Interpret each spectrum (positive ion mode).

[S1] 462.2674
81.0700	10	C6H9+
107.0856	15	C8H11+
119.0856	10	C9H11+
126.0220	99	C2H8NO3S+
133.1014	10	C10H13+
145.1013	11	C11H13+
147.1164	10	C11H15+
157.1013	12	C12H13+
159.1171	17	C12H15+
185.1326	10	C14H17+
199.1478	22	C15H19+
208.0637	29	C7H14NO4S+
209.1324	35	C16H17+
211.1481	12	C16H19+
213.1639	25	C16H21+
227.1433	40	C16H19O+
227.1780	13
241.1950	10	C18H25+
319.2418	53	C24H31+ (loss of C2H9NO4S)
337.2524	87	C24H33O+ (loss of C2H7NO3S)
338.2554	12
462.2670	100	C26H40NO4S+ (precursor)
Call: Ion formula probably C26H40NO4S+. tR 4.6 min.

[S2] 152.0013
88.0394	100	C3H6NO2+ (loss of O2S)
108.0113	8	C2H6NO2S+ (loss of CO2)
111.9683	9
152.0009	13	C3H6NO4S+ (precursor)
Call: Ion formula C3H6NO4S+; adduct and structure open. Another ion of the same compound would help confirm this. tR 1.7 min.

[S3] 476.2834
140.0376	100	C3H10NO3S+
199.1479	5	C15H19+
209.1327	8	C16H17+
213.1643	5	C16H21+
222.0800	15	C8H16NO4S+
227.1434	7
227.1798	6	C17H23+
319.2425	9	C24H31+ (loss of C3H11NO4S)
337.2529	28	C24H33O+ (loss of C3H9NO3S)
476.2831	35	C27H42NO4S+ (precursor)
Call: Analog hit: a known compound | CC(CCC(=O)N(C)CCS(=O)(=O)O)C1CCC2C3CCC4CC(O)CCC4(C)C3CCC12C | [M+H-H2O]+ | delta -4.0313 | -H4. That gives C27H42NO4S+. Treat the relationship as a lead only. tR 4.3 min.

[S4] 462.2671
81.0700	9	C6H9+
95.0855	9	C7H11+
107.0855	13	C8H11+
126.0219	100	C2H8NO3S+
133.1013	10	C10H13+
145.1011	11	C11H13+
157.1012	11	C12H13+
159.1167	18	C12H15+
185.1325	14	C14H17+
199.1481	22	C15H19+
208.0637	30	C7H14NO4S+
209.1325	43	C16H17+
211.1479	11	C16H19+
213.1637	20	C16H21+
225.1638	10	C17H21+
227.1434	38	C16H19O+
227.1787	19	C17H23+
241.1952	12	C18H25+
319.2418	52	C24H31+ (loss of C2H9NO4S)
337.2524	95	C24H33O+ (loss of C2H7NO3S)
338.2557	9
462.2672	96	C26H40NO4S+ (precursor)
Call: Ion formula probably C26H40NO4S+. tR 4.1 min.

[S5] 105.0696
53.0391	6	C4H5+ (loss of C4H4)
58.0656	4
64.9276	3
79.0544	21	C6H7+ (loss of C2H2)
95.0491	2
97.0076	3
103.0542	14
105.0699	100	C8H9+ (precursor)
Call: Ion formula C8H9+; adduct and structure open. tR 4.0 min.

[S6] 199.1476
74.0967	8
91.0542	2	C7H7+ (loss of C8H12)
93.0699	2	C7H9+ (loss of C8H10)
100.0759	3
105.0699	2	C8H9+ (loss of C7H10)
119.0855	3	C9H11+ (loss of C6H8)
129.0697	1
131.0854	1	C10H11+ (loss of C5H8)
142.0780	1
143.0856	10	C11H11+ (loss of C4H8)
145.1009	2	C11H13+ (loss of C4H6)
156.0927	2
157.1013	26	C12H13+ (loss of C3H6)
158.1057	2
170.1084	2
171.1168	10	C13H15+ (loss of C2H4)
184.1245	3	C14H16+•
199.1481	100	C15H19+ (precursor)
Call: Ion formula C15H19+; adduct and structure open. tR 4.1 min.

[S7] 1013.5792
126.0220	31	C2H8NO3S+
159.1169	6	C12H15+
185.1326	3
199.1481	8	C15H19+
208.0639	12	C7H14NO4S+
209.1325	13
211.1485	3
213.1638	7	C16H21+
227.1433	14	C16H19O+
227.1786	6	C17H23+
241.1948	4	C18H25+
319.2418	21
337.2524	48
338.2558	5
462.2672	100	C26H40NO4S+
463.2707	12
480.2778	20	C26H42NO5S+
498.2890	5	C26H44NO6S+
Call: Ion formula C52H89N2O13S2+; adduct and structure open. Another ion of the same compound would help confirm this. tR 4.0 min.

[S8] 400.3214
72.0447	13	C3H6NO+
95.0857	4
109.1012	3
128.1071	41	C7H14NO+
147.1168	3
159.1174	6	C12H15+
161.1328	4
173.1324	3
185.1325	11	C14H17+
199.1483	15	C15H19+
209.1331	6	C16H17+ (loss of C10H25NO2)
213.1638	19	C16H21+ (loss of C10H21NO2)
227.1432	12	C16H19O+ (loss of C10H23NO)
227.1795	12	C17H23+ (loss of C9H19NO2)
288.2347	3
295.2415	4	C22H31+ (loss of C4H11NO2)
319.2419	19	C24H31+ (loss of C2H11NO2)
337.2538	26	C24H33O+ (loss of C2H9NO)
338.2546	4
382.3109	100	C26H40NO+ (loss of H2O)
383.3141	15
400.3220	20	C26H42NO2+ (precursor)
Call: Ion formula probably C26H42NO2+. tR 4.9 min.

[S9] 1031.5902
126.0219	30	C2H8NO3S+
159.1169	5	C12H15+
199.1481	7	C15H19+
208.0638	12	C7H14NO4S+
209.1324	13
211.1481	3
213.1638	7	C16H21+
225.1638	3
227.1432	14	C16H19O+
227.1784	6
241.1950	4
319.2417	22
337.2524	51
338.2557	4
462.2672	100	C26H40NO4S+
463.2705	10
480.2776	21	C26H42NO5S+
498.2889	7	C26H44NO6S+
Call: Ion formula C52H91N2O14S2+; adduct and structure open. Class: Steroids and steroid derivatives. tR 4.0 min.
Structure candidates for C26H45NO7S [2M+H]+, most likely first: taurohyocholic acid, CC(CCC(=O)NCCS(=O)(=O)O)C1CCC2C3C(O)C(O)C4CC(O)CCC4(C)C3CCC12C: 30%; something else: 70%

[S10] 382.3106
72.0447	10	C3H6NO+
95.0855	4	C7H11+
105.0700	4	C8H9+
107.0853	4	C8H11+
119.0860	6	C9H11+
121.1009	4	C9H13+
128.1071	44	C7H14NO+
147.1172	4	C11H15+
157.1005	4	C12H13+
159.1172	16	C12H15+
168.1385	4	C10H18NO+
185.1325	4	C14H17+ (loss of C12H23NO)
199.1480	13	C15H19+ (loss of C11H21NO)
201.1644	4	C15H21+ (loss of C11H19NO)
209.1324	10	C16H17+ (loss of C10H23NO)
213.1639	18	C16H21+ (loss of C10H19NO)
227.1434	9	C16H19O+ (loss of C10H21N)
227.1791	15	C17H23+ (loss of C9H17NO)
295.2423	6	C22H31+ (loss of C4H9NO)
319.2417	17	C24H31+ (loss of C2H9NO)
337.2525	37	C24H33O+ (loss of C2H7N)
382.3109	100	C26H40NO+ (precursor)
Call: Ion formula C26H40NO+; adduct and structure open. Class: Steroids and steroid derivatives. Co-elutes with S8, which gives this ion as a fragment: possibly formed in the source. tR 4.9 min.

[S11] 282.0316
181.9796	56
199.9900	100
218.0010	5	C11H5ClNO2+ (loss of C5H4)
243.9797	11
282.0309	35	C16H9ClNO2+ (precursor)
Call: Formula only (level 4): ion C16H9ClNO2+; adduct uncertain. tR 1.7 min.

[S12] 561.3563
107.0855	3
126.0220	31	C2H8NO3S+
159.1170	5	C12H15+
199.1483	6	C15H19+
208.0638	12	C7H14NO4S+
209.1326	13
213.1642	7	C16H21+
225.1643	3
227.1434	13	C16H19O+
227.1783	6
241.1953	4	C18H25+
319.2421	20	C16H35N2O2S+
337.2524	46	C16H37N2O3S+
338.2559	6
462.2673	100	C26H40NO4S+ (loss of C2H13NO3)
463.2703	16
480.2780	17	C26H42NO5S+ (loss of C2H11NO2)
481.2814	3
498.2886	4
Call: Ion C28H53N2O7S+, likely [M+NH4]+ of C28H49NO7S; structure open. tR 4.0 min.

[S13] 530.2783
126.0222	11	C2H8NO3S+
168.1672	5
169.1017	9	C13H13+
208.0646	7	C7H14NO4S+
211.1482	7	C16H19+
240.2240	5
255.1750	5	C18H23O+
283.2508	6
323.2367	7	C23H31O+
333.2207	11	C24H29O+ (loss of C2H15NO7S)
351.2321	100	C24H31O2+ (loss of C2H13NO6S)
352.2368	6
355.8272	5
369.2434	34	C24H33O3+ (loss of C2H11NO5S)
475.1742	5
476.2477	9	C26H38NO5S+ (loss of 3 H2O)
494.2567	12	C26H40NO6S+ (loss of 2 H2O)
512.2668	9	C26H42NO7S+ (loss of H2O)
Call: Ion C26H44NO8S+, likely [M+H]+ of C26H43NO8S; structure open. Class: Steroids and steroid derivatives. tR 3.7 min.

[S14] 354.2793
95.0855	9	C7H11+
100.0757	36	C5H10NO+
105.0698	9	C8H9+
107.0855	13	C8H11+
119.0855	9	C9H11+
133.1012	10	C10H13+
145.1010	12	C11H13+
157.1010	9	C12H13+ (loss of C12H23NO)
159.1168	20	C12H15+ (loss of C12H21NO)
199.1480	21	C15H19+ (loss of C9H17NO)
209.1325	26	C16H17+ (loss of C8H19NO)
211.1480	13	C16H19+ (loss of C8H17NO)
213.1638	21	C16H21+ (loss of C8H15NO)
225.1638	10	C17H21+ (loss of C7H15NO)
227.1432	23	C16H19O+ (loss of C8H17N)
227.1790	15	C17H23+ (loss of C7H13NO)
241.1953	9	C18H25+ (loss of C6H11NO)
295.2418	9	C22H31+ (loss of C2H5NO)
319.2417	42	C24H31+ (loss of H2O + NH3)
337.2522	91	C24H33O+ (loss of NH3)
338.2565	12
354.2793	100	C24H36NO+ (precursor)
Call: Ion formula C24H36NO+; adduct and structure open. Class: Steroids and steroid derivatives. tR 4.5 min.

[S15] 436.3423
72.0447	7	C3H6NO+
128.1069	41	C7H14NO+
159.1169	10	C12H15+
161.1329	3
171.1173	3
199.1479	12	C15H19+
209.1325	9	C16H17+
213.1637	17	C16H21+
227.1432	10	C16H19O+
227.1804	7	C17H23+
241.1953	6
295.2422	3
319.2415	12	C24H31+ (loss of C2H15NO4)
337.2524	24	C24H33O+ (loss of C2H13NO3)
382.2608	3
382.3106	100	C26H40NO+ (loss of 3 H2O)
383.3141	11
400.3211	17	C26H42NO2+ (loss of 2 H2O)
Call: Ion C26H46NO4+, likely [M+H]+ of C26H45NO4; structure open. Class: Steroids and steroid derivatives. tR 4.9 min.

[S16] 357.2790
50.9532	4
81.0700	8	C6H9+
90.9767	6
93.9075	6
95.0855	24	C7H11+
105.0691	6	C8H9+
119.0861	8	C9H11+
133.1007	6	C10H13+
135.1169	27	C10H15+
139.8882	7
149.1328	11	C11H17+
161.1327	36	C12H17+ (loss of C12H20O2)
175.1489	12	C13H19+ (loss of C11H18O2)
191.0431	6
196.0222	6
221.1527	7
357.2796	100	C24H37O2+ (precursor)
Call: Ion formula C24H37O2+; adduct and structure open. Class: Steroids and steroid derivatives. tR 5.1 min.

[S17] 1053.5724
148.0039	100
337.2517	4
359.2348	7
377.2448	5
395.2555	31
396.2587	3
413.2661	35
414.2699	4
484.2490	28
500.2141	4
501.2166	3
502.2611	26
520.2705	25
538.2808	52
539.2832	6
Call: Ion formula C52H90N2NaO14S2+; adduct and structure open. tR 4.0 min.

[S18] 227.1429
55.0183	2	C3H3O+ (loss of C13H16)
119.0854	5	C9H11+ (loss of C7H8O)
131.0856	4	C10H11+ (loss of C6H8O)
133.1012	2	C10H13+ (loss of C6H6O)
143.0855	7	C11H11+ (loss of C5H8O)
145.1012	6	C11H13+ (loss of C5H6O)
155.0856	6	C12H11+ (loss of C4H8O)
157.1013	18	C12H13+ (loss of C4H6O)
159.1169	2	C12H15+ (loss of C4H4O)
167.0855	4	C13H11+ (loss of C3H8O)
169.1008	5	C13H13+ (loss of C3H6O)
170.1087	2
171.1167	10	C13H15+ (loss of C3H4O)
179.0852	3	C14H11+ (loss of C2H8O)
181.1012	3	C14H13+ (loss of C2H6O)
183.1169	22	C14H15+ (loss of C2H4O)
185.0963	12	C13H13O+ (loss of C3H6)
185.1323	10	C14H17+ (loss of C2H2O)
194.1087	6	C15H14+•
199.1482	12	C15H19+ (loss of CO)
209.1325	25	C16H17+ (loss of H2O)
227.1432	100	C16H19O+ (precursor)
Call: Ion formula C16H19O+; adduct and structure open. tR 4.1 min.

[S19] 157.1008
115.0540	2	C9H7+ (loss of C3H6)
115.9640	2
128.0626	1
129.0699	9	C10H9+ (loss of C2H4)
141.0697	11	C11H9+ (loss of CH4)
142.0778	44	C11H10+•
143.0818	3
155.0861	2
157.1013	100	C12H13+ (precursor)
Call: Ion formula C12H13+; adduct and structure open. tR 4.1 min.

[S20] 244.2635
57.0703	13	C4H9+ (loss of C11H25NO)
62.0605	21	C2H8NO+ (loss of C13H26)
71.0858	7	C5H11+ (loss of C10H23NO)
85.1013	3	C6H13+ (loss of C9H21NO)
172.0972	3
178.8933	3
244.2634	100	C15H34NO+ (precursor)
Call: Ion C15H34NO+, likely [M+H]+ of C15H33NO; structure open. tR 5.2 min.
Structure candidates for C15H33NO [M+H]+, most likely first: 2-(tridecan-2-ylamino)ethanol, CCCCCCCCCCCC(C)NCCO: 16%; something else: 84%

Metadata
MS platform: Q Exactive
Method: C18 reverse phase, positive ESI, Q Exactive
Run type: standard
Material: taurocholic acid
Project: ONR Primary Bile acids
